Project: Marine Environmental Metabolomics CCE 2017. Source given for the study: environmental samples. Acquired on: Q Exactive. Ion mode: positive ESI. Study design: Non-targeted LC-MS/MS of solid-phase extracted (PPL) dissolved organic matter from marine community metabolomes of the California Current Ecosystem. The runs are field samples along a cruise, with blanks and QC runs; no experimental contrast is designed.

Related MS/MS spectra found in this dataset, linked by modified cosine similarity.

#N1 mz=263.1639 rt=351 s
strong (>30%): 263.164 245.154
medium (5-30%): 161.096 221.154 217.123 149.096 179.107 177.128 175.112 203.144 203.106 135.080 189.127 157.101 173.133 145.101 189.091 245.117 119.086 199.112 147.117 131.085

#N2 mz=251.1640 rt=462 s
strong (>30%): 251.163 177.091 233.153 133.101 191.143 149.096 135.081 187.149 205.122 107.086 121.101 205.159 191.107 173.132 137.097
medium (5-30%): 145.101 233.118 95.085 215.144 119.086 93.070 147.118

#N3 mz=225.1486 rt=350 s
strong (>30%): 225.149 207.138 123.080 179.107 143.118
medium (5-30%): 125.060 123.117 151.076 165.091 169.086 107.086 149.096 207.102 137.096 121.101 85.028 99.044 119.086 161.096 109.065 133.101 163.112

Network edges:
N3 to N2: +26.015, +C2H2
N2 to N1: +12.000, +C

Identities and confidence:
N2: Peaks explained: 233.153 C15H21O2+, 177.091 C11H13O2+, 149.096 C10H13O+. C15H22O3, [M+H]+: 9a-hydroxy-3,4a,5-trimethyl-5,6,7,8,8a,9-hexahydro-4H-benzo[f][1]benzofuran-2-one or an isomer (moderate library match). CC1=C2CC3(C)C(C)CCCC3CC2(O)OC1=O. Compound class: Lipids and lipid-like molecules / Prenol lipids.
N3: Ion C13H21O3+, likely [M+H]+ of C13H20O3; structure open.
N1: Fragments: 245.154 C16H21O2+, 221.154 C14H21O2+, 161.096 C11H13O+. Composition C16H23O3+; not identified further.
